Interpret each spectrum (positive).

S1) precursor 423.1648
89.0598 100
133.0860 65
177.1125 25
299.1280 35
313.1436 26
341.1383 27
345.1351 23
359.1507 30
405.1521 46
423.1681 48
C21H27O9+; most likely C21H26O9 as [M+H]+. No structure assigned. Retention time: 313 s.
Peak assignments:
  m/z 89.0598 C4H9O2+
  m/z 133.0860 C6H13O3+
  m/z 177.1125 C8H17O4+
  m/z 299.1280 C18H19O4+
  m/z 313.1436 C19H21O4+
  m/z 341.1383 C20H21O5+ (CH6O4 lost)
  m/z 423.1681 C21H27O9+ (precursor)

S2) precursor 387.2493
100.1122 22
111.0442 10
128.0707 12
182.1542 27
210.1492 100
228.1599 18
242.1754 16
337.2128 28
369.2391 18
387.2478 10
C19H35N2O6+; most likely C19H34N2O6 as [M+H]+. No structure assigned. Retention time: 324 s.
Peak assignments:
  m/z 100.1122 C6H14N+
  m/z 111.0442 C6H7O2+
  m/z 128.0707 C6H10NO2+
  m/z 182.1542 C11H20NO+
  m/z 210.1492 C12H20NO2+
  m/z 228.1599 C12H22NO3+
  m/z 242.1754 C13H24NO3+
  m/z 337.2128 C18H29N2O4+ (CH6O2 lost)
  m/z 369.2391 C19H33N2O5+ (H2O lost)
  m/z 387.2478 C19H35N2O6+ (precursor)

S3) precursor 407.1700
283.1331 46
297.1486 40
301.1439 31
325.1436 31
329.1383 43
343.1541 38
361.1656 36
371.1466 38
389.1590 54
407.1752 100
No annotation. Retention time: 342 s.

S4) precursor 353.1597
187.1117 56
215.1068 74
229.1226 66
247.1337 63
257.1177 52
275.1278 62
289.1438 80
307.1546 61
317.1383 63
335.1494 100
Unknown. Retention time: 346 s.

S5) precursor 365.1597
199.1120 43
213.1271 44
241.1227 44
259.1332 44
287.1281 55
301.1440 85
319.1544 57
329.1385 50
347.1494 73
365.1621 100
No annotation. Retention time: 354 s.

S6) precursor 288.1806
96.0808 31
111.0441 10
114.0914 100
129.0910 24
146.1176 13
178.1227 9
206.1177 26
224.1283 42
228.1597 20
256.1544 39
C14H26NO5+; most likely C14H25NO5 as [M+H]+. No structure assigned. Likely class: Fatty Acyls. Retention time: 370 s.
Chance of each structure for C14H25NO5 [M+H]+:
  COC(=O)CCCCCNC(=O)CCCCCC(=O)O (in silico) (0.10)
  COC(=O)CCCCCNC(=O)CCCCC(=O)OC (in silico) (0.05)
  none of these (0.85)
Peak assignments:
  m/z 96.0808 C6H10N+
  m/z 111.0441 C6H7O2+
  m/z 114.0914 C6H12NO+
  m/z 129.0910 C7H13O2+
  m/z 146.1176 C7H16NO2+
  m/z 178.1227 C11H16NO+
  m/z 206.1177 C12H16NO2+ (C2H10O3 lost)
  m/z 224.1283 C12H18NO3+ (C2H8O2 lost)
  m/z 228.1597 C12H22NO3+ (C2H4O2 lost)
  m/z 256.1544 C13H22NO4+ (CH4O lost)

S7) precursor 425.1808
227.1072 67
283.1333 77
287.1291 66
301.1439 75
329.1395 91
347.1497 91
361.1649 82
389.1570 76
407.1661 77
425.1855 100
C21H29O9+; most likely C21H28O9 as [M+H]+. No structure assigned. Retention time: 384 s.
Peak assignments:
  m/z 227.1072 C15H15O2+
  m/z 283.1333 C18H19O3+
  m/z 301.1439 C18H21O4+
  m/z 329.1395 C19H21O5+ (C2H8O4 lost)
  m/z 347.1497 C19H23O6+ (C2H6O3 lost)
  m/z 361.1649 C20H25O6+ (CH2O2 + H2O lost)
  m/z 425.1855 C21H29O9+ (precursor)

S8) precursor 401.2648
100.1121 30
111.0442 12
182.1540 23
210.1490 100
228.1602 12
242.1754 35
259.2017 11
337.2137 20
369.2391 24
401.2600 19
C20H37N2O6+; most likely C20H36N2O6 as [M+H]+. No structure assigned. Likely class: Fatty Acyls. Retention time: 387 s.
Chance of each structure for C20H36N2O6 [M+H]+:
  COC(=O)CCCCC(=O)NCCCCCCNC(=O)CCCCC(=O)OC (0.24)
  O=C(O)CCCCCC(=O)NCCCCCCNC(=O)CCCCCC(=O)O (0.03)
  none of these (0.73)
Peak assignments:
  m/z 100.1121 C6H14N+
  m/z 111.0442 C6H7O2+
  m/z 182.1540 C11H20NO+
  m/z 210.1490 C12H20NO2+
  m/z 228.1602 C12H22NO3+
  m/z 242.1754 C13H24NO3+
  m/z 259.2017 C13H27N2O3+
  m/z 369.2391 C19H33N2O5+ (CH4O lost)
  m/z 401.2600 C20H37N2O6+ (precursor)

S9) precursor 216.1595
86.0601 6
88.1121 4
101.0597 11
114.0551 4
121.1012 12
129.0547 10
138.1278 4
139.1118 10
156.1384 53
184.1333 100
C11H22NO3+; most likely C11H21NO3 as [M+H]+. No structure assigned. Likely class: Fatty Acyls. Retention time: 395 s.
Peak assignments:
  m/z 86.0601 C4H8NO+
  m/z 88.1121 C5H14N+
  m/z 101.0597 C5H9O2+
  m/z 121.1012 C9H13+ (C2H9NO3 lost)
  m/z 129.0547 C6H9O3+ (C5H13N lost)
  m/z 138.1278 C9H16N+ (C2H6O3 lost)
  m/z 139.1118 C9H15O+ (C2H7NO2 lost)
  m/z 156.1384 C9H18NO+ (C2H4O2 lost)
  m/z 184.1333 C10H18NO2+ (CH4O lost)

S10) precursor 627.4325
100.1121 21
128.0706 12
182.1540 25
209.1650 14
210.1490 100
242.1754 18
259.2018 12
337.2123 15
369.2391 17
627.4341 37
C32H59N4O8+; most likely C32H58N4O8 as [M+H]+. No structure assigned. Likely class: Fatty Acyls. Retention time: 403 s.
Peak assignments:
  m/z 100.1121 C6H14N+
  m/z 128.0706 C6H10NO2+
  m/z 182.1540 C11H20NO+
  m/z 209.1650 C12H21N2O+
  m/z 210.1490 C12H20NO2+
  m/z 242.1754 C13H24NO3+
  m/z 259.2018 C13H27N2O3+
  m/z 337.2123 C18H29N2O4+
  m/z 369.2391 C19H33N2O5+
  m/z 627.4341 C32H59N4O8+ (precursor)

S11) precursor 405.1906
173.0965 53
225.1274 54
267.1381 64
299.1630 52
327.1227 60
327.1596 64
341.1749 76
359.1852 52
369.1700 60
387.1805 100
Unknown. Retention time: 430 s.

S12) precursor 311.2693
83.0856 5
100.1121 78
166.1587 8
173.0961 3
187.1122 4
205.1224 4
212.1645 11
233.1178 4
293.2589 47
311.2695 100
Ion formula C18H35N2O2+; adduct and structure open. Retention time: 430 s.
Peak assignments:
  m/z 83.0856 C6H11+
  m/z 100.1121 C6H14N+
  m/z 166.1587 C11H20N+
  m/z 212.1645 C12H22NO2+ (C6H13N lost)
  m/z 293.2589 C18H33N2O+ (H2O lost)
  m/z 311.2695 C18H35N2O2+ (precursor)

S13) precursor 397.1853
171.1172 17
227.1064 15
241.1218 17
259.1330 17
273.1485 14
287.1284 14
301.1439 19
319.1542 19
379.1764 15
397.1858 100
C20H29O8+; most likely C20H28O8 as [M+H]+. No structure assigned. Retention time: 463 s.
Peak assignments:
  m/z 171.1172 C13H15+
  m/z 259.1330 C16H19O3+
  m/z 273.1485 C17H21O3+
  m/z 287.1284 C17H19O4+
  m/z 301.1439 C18H21O4+ (C2H8O4 lost)
  m/z 319.1542 C18H23O5+ (C2H6O3 lost)
  m/z 379.1764 C20H27O7+ (H2O lost)
  m/z 397.1858 C20H29O8+ (precursor)

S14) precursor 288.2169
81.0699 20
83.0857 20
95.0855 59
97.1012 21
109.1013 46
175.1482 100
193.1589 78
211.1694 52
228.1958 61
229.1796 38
Ion formula C15H30NO4+; adduct and structure open. Retention time: 470 s.
Peak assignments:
  m/z 81.0699 C6H9+
  m/z 83.0857 C6H11+
  m/z 95.0855 C7H11+
  m/z 97.1012 C7H13+
  m/z 109.1013 C8H13+
  m/z 175.1482 C13H19+
  m/z 193.1589 C13H21O+ (C2H9NO3 lost)
  m/z 211.1694 C13H23O2+ (C2H7NO2 lost)
  m/z 228.1958 C13H26NO2+ (C2H4O2 lost)
  m/z 229.1796 C13H25O3+ (C2H5NO lost)

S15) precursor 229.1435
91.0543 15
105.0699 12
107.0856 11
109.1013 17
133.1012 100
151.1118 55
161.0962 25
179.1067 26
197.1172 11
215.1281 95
C12H21O4+; most likely C12H20O4 as [M+H]+. No structure assigned. Retention time: 477 s.
Peak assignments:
  m/z 91.0543 C7H7+
  m/z 105.0699 C8H9+
  m/z 107.0856 C8H11+
  m/z 109.1013 C8H13+
  m/z 133.1012 C10H13+ (C2H8O4 lost)
  m/z 151.1118 C10H15O+ (C2H6O3 lost)
  m/z 161.0962 C11H13O+ (CH8O3 lost)
  m/z 179.1067 C11H15O2+ (CH6O2 lost)
  m/z 197.1172 C11H17O3+ (CH4O lost)
  m/z 215.1281 C11H19O4+ (CH2 lost)

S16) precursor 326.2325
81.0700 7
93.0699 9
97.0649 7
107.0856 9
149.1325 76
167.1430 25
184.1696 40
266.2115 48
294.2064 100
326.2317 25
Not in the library, but it fragments like FA 11:1 amide of valine offset by +42.0106 = +C2H2O. (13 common, 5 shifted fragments) So [M+H]+ of C18H31NO4. Treat the relationship as a lead only. Retention time: 487 s.
Peak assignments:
  m/z 81.0700 C6H9+
  m/z 93.0699 C7H9+
  m/z 97.0649 C6H9O+
  m/z 107.0856 C8H11+
  m/z 149.1325 C11H17+
  m/z 167.1430 C11H19O+
  m/z 266.2115 C16H28NO2+ (C2H4O2 lost)
  m/z 294.2064 C17H28NO3+ (CH4O lost)
  m/z 326.2317 C18H32NO4+ (precursor)

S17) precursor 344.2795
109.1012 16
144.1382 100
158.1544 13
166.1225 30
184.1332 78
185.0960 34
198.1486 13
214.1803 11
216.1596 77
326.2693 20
Ion formula C19H38NO4+; adduct and structure open. Retention time: 491 s.
Peak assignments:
  m/z 109.1012 C8H13+
  m/z 144.1382 C8H18NO+
  m/z 158.1544 C9H20NO+
  m/z 166.1225 C10H16NO+
  m/z 184.1332 C10H18NO2+
  m/z 198.1486 C11H20NO2+
  m/z 214.1803 C12H24NO2+
  m/z 216.1596 C11H22NO3+
  m/z 326.2693 C19H36NO3+ (H2O lost)

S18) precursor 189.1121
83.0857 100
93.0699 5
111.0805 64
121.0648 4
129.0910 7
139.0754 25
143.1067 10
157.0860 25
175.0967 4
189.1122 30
Ion formula C9H17O4+; adduct and structure open. Retention time: 493 s.
Peak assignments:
  m/z 83.0857 C6H11+
  m/z 93.0699 C7H9+ (C2H8O4 lost)
  m/z 111.0805 C7H11O+ (C2H6O3 lost)
  m/z 129.0910 C7H13O2+ (C2H4O2 lost)
  m/z 139.0754 C8H11O2+ (CH6O2 lost)
  m/z 143.1067 C8H15O2+ (CH2O2 lost)
  m/z 157.0860 C8H13O3+ (CH4O lost)
  m/z 189.1122 C9H17O4+ (precursor)

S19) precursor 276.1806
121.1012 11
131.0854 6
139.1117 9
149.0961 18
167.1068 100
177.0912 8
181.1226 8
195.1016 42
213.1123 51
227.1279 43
Ion formula C13H26NO5+; adduct and structure open. Retention time: 494 s.
Peak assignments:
  m/z 121.1012 C9H13+
  m/z 131.0854 C10H11+
  m/z 139.1117 C9H15O+
  m/z 149.0961 C10H13O+
  m/z 167.1068 C10H15O2+
  m/z 177.0912 C11H13O2+ (C2H13NO3 lost)
  m/z 181.1226 C11H17O2+ (C2H9NO3 lost)
  m/z 195.1016 C11H15O3+ (C2H11NO2 lost)
  m/z 213.1123 C11H17O4+ (C2H9NO lost)
  m/z 227.1279 C12H19O4+ (CH7NO lost)

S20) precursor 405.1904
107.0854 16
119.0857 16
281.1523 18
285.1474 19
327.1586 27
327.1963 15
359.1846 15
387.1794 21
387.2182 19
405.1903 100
Ion formula C22H29O7+; adduct and structure open. Retention time: 500 s.
Peak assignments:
  m/z 107.0854 C8H11+
  m/z 119.0857 C9H11+
  m/z 327.1586 C20H23O4+ (C2H6O3 lost)
  m/z 327.1963 C21H27O3+ (CH2O4 lost)
  m/z 359.1846 C21H27O5+ (CH2O2 lost)
  m/z 387.1794 C22H27O6+ (H2O lost)
  m/z 405.1903 C22H29O7+ (precursor)

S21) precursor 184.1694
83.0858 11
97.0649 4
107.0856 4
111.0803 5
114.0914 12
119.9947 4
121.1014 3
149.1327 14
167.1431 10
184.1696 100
Ion formula C11H22NO+; adduct and structure open. Retention time: 500 s.
Peak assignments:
  m/z 83.0858 C6H11+
  m/z 97.0649 C6H9O+ (C5H13N lost)
  m/z 107.0856 C8H11+ (C3H11NO lost)
  m/z 111.0803 C7H11O+ (C4H11N lost)
  m/z 114.0914 C6H12NO+ (C5H10 lost)
  m/z 121.1014 C9H13+ (C2H9NO lost)
  m/z 149.1327 C11H17+ (H2O + NH3 lost)
  m/z 167.1431 C11H19O+ (NH3 lost)
  m/z 184.1696 C11H22NO+ (precursor)

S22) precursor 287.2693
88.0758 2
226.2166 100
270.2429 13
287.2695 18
C16H35N2O2+; most likely C16H34N2O2 as [M+H]+. No structure assigned. Retention time: 505 s.
Chance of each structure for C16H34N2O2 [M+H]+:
  N-[2-(2-hydroxyethylamino)ethyl]dodecanamide, CCCCCCCCCCCC(=O)NCCNCCO (0.23)
  none of these (0.77)
Peak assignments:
  m/z 226.2166 C14H28NO+ (C2H7NO lost)
  m/z 270.2429 C16H32NO2+ (NH3 lost)
  m/z 287.2695 C16H35N2O2+ (precursor)

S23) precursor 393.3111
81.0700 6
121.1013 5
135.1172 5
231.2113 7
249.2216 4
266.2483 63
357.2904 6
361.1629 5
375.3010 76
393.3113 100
Ion formula C23H41N2O3+; adduct and structure open. Retention time: 536 s.
Peak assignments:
  m/z 81.0700 C6H9+
  m/z 121.1013 C9H13+
  m/z 135.1172 C10H15+
  m/z 231.2113 C17H27+
  m/z 249.2216 C17H29O+
  m/z 266.2483 C17H32NO+
  m/z 357.2904 C23H37N2O+ (2 H2O lost)
  m/z 375.3010 C23H39N2O2+ (H2O lost)
  m/z 393.3113 C23H41N2O3+ (precursor)

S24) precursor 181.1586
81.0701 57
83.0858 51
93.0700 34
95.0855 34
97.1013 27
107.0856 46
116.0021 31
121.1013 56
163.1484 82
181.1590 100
Ion formula C12H21O+; adduct and structure open. Retention time: 547 s.
Peak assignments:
  m/z 81.0701 C6H9+
  m/z 83.0858 C6H11+ (C6H10O lost)
  m/z 93.0700 C7H9+ (C5H12O lost)
  m/z 95.0855 C7H11+ (C5H10O lost)
  m/z 97.1013 C7H13+ (C5H8O lost)
  m/z 107.0856 C8H11+ (C4H10O lost)
  m/z 121.1013 C9H13+ (C3H8O lost)
  m/z 163.1484 C12H19+ (H2O lost)
  m/z 181.1590 C12H21O+ (precursor)

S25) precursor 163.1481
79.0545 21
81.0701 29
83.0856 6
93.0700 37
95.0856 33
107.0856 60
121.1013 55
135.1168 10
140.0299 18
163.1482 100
Ion formula C12H19+; adduct and structure open. Possibly formed in the source. Retention time: 548 s.
Peak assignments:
  m/z 79.0545 C6H7+ (C6H12 lost)
  m/z 81.0701 C6H9+ (C6H10 lost)
  m/z 83.0856 C6H11+ (C6H8 lost)
  m/z 93.0700 C7H9+ (C5H10 lost)
  m/z 95.0856 C7H11+ (C5H8 lost)
  m/z 107.0856 C8H11+ (C4H8 lost)
  m/z 121.1013 C9H13+ (C3H6 lost)
  m/z 135.1168 C10H15+ (C2H4 lost)
  m/z 163.1482 C12H19+ (precursor)

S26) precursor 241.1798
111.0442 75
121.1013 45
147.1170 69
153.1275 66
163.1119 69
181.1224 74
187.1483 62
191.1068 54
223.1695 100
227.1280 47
Ion formula C14H25O3+; adduct and structure open. Retention time: 548 s.
Peak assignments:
  m/z 111.0442 C6H7O2+
  m/z 121.1013 C9H13+
  m/z 147.1170 C11H15+ (C3H10O3 lost)
  m/z 153.1275 C10H17O+ (C4H8O2 lost)
  m/z 163.1119 C11H15O+ (C3H10O2 lost)
  m/z 181.1224 C11H17O2+ (C3H8O lost)
  m/z 187.1483 C14H19+ (3 H2O lost)
  m/z 223.1695 C14H23O2+ (H2O lost)

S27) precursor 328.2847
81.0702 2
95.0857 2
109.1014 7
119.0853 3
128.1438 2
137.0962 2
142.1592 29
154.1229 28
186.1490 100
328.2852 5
Ion formula probably C19H38NO3+. Retention time: 549 s.
Peak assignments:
  m/z 109.1014 C8H13+
  m/z 142.1592 C9H20N+
  m/z 154.1229 C9H16NO+
  m/z 186.1490 C10H20NO2+
  m/z 328.2852 C19H38NO3+ (precursor)

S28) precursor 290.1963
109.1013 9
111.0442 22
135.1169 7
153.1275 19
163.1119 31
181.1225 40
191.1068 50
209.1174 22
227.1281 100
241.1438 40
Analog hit: 4-Oxododecanedioic acid | O=C(O)CCCCCCCC(=O)CCC(=O)O | [M+NH4]+ | delta +28.0313 | +C2H4. 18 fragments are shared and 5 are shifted. Ion C14H28NO5+, neutral C14H24O5. The link is tentative. Retention time: 550 s.
Peak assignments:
  m/z 109.1013 C8H13+
  m/z 111.0442 C6H7O2+
  m/z 135.1169 C10H15+
  m/z 153.1275 C10H17O+
  m/z 163.1119 C11H15O+
  m/z 181.1225 C11H17O2+
  m/z 191.1068 C12H15O2+ (C2H13NO3 lost)
  m/z 209.1174 C12H17O3+ (C2H11NO2 lost)
  m/z 227.1281 C12H19O4+ (C2H9NO lost)

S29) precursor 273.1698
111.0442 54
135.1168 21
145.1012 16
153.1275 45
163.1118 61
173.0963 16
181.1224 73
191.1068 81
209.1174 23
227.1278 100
C14H25O5+; most likely C14H24O5 as [M+H]+. No structure assigned. Retention time: 550 s.
Peak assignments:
  m/z 111.0442 C6H7O2+
  m/z 135.1168 C10H15+
  m/z 145.1012 C11H13+
  m/z 153.1275 C10H17O+
  m/z 163.1118 C11H15O+
  m/z 173.0963 C12H13O+
  m/z 181.1224 C11H17O2+ (C3H8O3 lost)
  m/z 191.1068 C12H15O2+ (C2H10O3 lost)
  m/z 209.1174 C12H17O3+ (C2H8O2 lost)
  m/z 227.1278 C12H19O4+ (C2H6O lost)

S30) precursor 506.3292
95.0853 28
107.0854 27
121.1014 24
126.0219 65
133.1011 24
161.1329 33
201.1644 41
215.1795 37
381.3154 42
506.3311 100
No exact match. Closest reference: Taurochenodeoxycholic acid, CC(CCC(=O)NCCS(=O)(=O)O)C1CCC2C3C(O)CC4CC(O)CCC4(C)C3CCC12C ([M+H-2H2O]+ 464.2829), shifted by +42.0470 (+C3H6). 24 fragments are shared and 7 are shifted. That gives C29H48NO4S+. Treat the relationship as a lead only. Retention time: 554 s.
Peak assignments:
  m/z 95.0853 C7H11+
  m/z 107.0854 C8H11+
  m/z 121.1014 C9H13+
  m/z 126.0219 C2H8NO3S+
  m/z 133.1011 C10H13+
  m/z 161.1329 C12H17+
  m/z 201.1644 C15H21+
  m/z 215.1795 C16H23+
  m/z 506.3311 C29H48NO4S+ (precursor)

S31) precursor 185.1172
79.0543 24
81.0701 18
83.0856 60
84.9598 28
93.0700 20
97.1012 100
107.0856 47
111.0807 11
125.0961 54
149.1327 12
Ion formula C10H17O3+; adduct and structure open. Retention time: 555 s.
Peak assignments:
  m/z 79.0543 C6H7+
  m/z 81.0701 C6H9+
  m/z 83.0856 C6H11+
  m/z 93.0700 C7H9+ (C3H8O3 lost)
  m/z 97.1012 C7H13+ (C3H4O3 lost)
  m/z 107.0856 C8H11+ (C2H6O3 lost)
  m/z 111.0807 C7H11O+ (C3H6O2 lost)
  m/z 125.0961 C8H13O+ (C2H4O2 lost)

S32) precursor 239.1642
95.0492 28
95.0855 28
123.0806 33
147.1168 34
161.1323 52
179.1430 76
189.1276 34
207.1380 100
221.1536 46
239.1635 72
C14H23O3+; most likely C14H22O3 as [M+H]+. No structure assigned. Retention time: 566 s.
Peak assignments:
  m/z 95.0492 C6H7O+
  m/z 95.0855 C7H11+
  m/z 123.0806 C8H11O+
  m/z 147.1168 C11H15+ (C3H8O3 lost)
  m/z 161.1323 C12H17+ (C2H6O3 lost)
  m/z 179.1430 C12H19O+ (C2H4O2 lost)
  m/z 189.1276 C13H17O+ (CH6O2 lost)
  m/z 207.1380 C13H19O2+ (CH4O lost)
  m/z 221.1536 C14H21O2+ (H2O lost)
  m/z 239.1635 C14H23O3+ (precursor)

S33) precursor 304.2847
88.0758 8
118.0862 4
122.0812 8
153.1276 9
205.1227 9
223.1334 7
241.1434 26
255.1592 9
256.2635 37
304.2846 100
Ion formula C17H38NO3+; adduct and structure open. Retention time: 569 s.
Chance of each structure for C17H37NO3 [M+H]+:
  N,N-bis(2-hydroxyethyl)tridecan-1-amine oxide, CCCCCCCCCCCCC[N+]([O-])(CCO)CCO (0.39)
  none of these (0.61)
Peak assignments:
  m/z 88.0758 C4H10NO+
  m/z 118.0862 C5H12NO2+
  m/z 122.0812 C4H12NO3+
  m/z 153.1276 C10H17O+
  m/z 256.2635 C16H34NO+ (CH4O2 lost)
  m/z 304.2846 C17H38NO3+ (precursor)

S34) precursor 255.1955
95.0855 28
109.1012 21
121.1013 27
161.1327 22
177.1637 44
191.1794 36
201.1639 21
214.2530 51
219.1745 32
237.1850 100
Ion formula C15H27O3+; adduct and structure open. Retention time: 570 s.
Peak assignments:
  m/z 95.0855 C7H11+
  m/z 109.1012 C8H13+
  m/z 121.1013 C9H13+
  m/z 161.1327 C12H17+ (C3H10O3 lost)
  m/z 177.1637 C13H21+ (C2H6O3 lost)
  m/z 191.1794 C14H23+ (CH2O2 + H2O lost)
  m/z 201.1639 C15H21+ (3 H2O lost)
  m/z 219.1745 C15H23O+ (2 H2O lost)
  m/z 237.1850 C15H25O2+ (H2O lost)

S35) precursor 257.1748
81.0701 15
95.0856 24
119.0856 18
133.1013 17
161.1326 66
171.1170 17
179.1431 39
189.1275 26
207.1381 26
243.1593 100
Ion formula C14H25O4+; adduct and structure open. Retention time: 576 s.
Peak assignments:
  m/z 81.0701 C6H9+
  m/z 95.0856 C7H11+
  m/z 119.0856 C9H11+
  m/z 133.1013 C10H13+
  m/z 161.1326 C12H17+ (C2H8O4 lost)
  m/z 171.1170 C13H15+ (CH10O4 lost)
  m/z 179.1431 C12H19O+ (C2H6O3 lost)
  m/z 189.1275 C13H17O+ (CH8O3 lost)
  m/z 207.1381 C13H19O2+ (CH6O2 lost)
  m/z 243.1593 C13H23O4+ (CH2 lost)

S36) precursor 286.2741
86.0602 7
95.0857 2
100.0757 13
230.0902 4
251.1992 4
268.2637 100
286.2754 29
C17H36NO2+; most likely C17H35NO2 as [M+H]+. No structure assigned. Retention time: 577 s.
Peak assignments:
  m/z 86.0602 C4H8NO+
  m/z 100.0757 C5H10NO+
  m/z 268.2637 C17H34NO+ (H2O lost)
  m/z 286.2754 C17H36NO2+ (precursor)

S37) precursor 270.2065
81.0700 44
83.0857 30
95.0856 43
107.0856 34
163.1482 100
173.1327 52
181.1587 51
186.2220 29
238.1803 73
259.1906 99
Ion formula C15H28NO3+; adduct and structure open. Retention time: 577 s.
Peak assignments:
  m/z 81.0700 C6H9+
  m/z 83.0857 C6H11+
  m/z 95.0856 C7H11+
  m/z 107.0856 C8H11+
  m/z 163.1482 C12H19+
  m/z 173.1327 C13H17+ (C2H11NO3 lost)
  m/z 181.1587 C12H21O+ (C3H7NO2 lost)
  m/z 186.2220 C12H28N+ (C3O3 lost)
  m/z 238.1803 C14H24NO2+ (CH4O lost)

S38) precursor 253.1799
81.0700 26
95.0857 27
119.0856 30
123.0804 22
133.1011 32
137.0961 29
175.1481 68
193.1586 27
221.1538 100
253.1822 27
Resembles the [M+H]+ spectrum of Methyl jasmonate (CCC=CCC1C(=O)CCC1CC(=O)OC, m/z 225.1485); the precursor differs by +C2H4. (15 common, 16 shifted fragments) Likely C15H24O3, observed as [M+H]+. The scaffold is a hypothesis. Retention time: 578 s.
Peak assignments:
  m/z 81.0700 C6H9+
  m/z 95.0857 C7H11+
  m/z 119.0856 C9H11+
  m/z 123.0804 C8H11O+
  m/z 133.1011 C10H13+
  m/z 137.0961 C9H13O+
  m/z 175.1481 C13H19+ (C2H6O3 lost)
  m/z 193.1586 C13H21O+ (C2H4O2 lost)
  m/z 221.1538 C14H21O2+ (CH4O lost)
  m/z 253.1822 C15H25O3+ (precursor)

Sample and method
Source given for the study: environmental samples
Instrument: Q Exactive
Study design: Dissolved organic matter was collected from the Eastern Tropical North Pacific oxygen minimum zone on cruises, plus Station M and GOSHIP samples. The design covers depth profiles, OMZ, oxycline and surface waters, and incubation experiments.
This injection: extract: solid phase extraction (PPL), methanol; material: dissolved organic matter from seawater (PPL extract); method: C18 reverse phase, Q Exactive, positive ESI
Project: Lab ETNP 2017 and 2018
Repository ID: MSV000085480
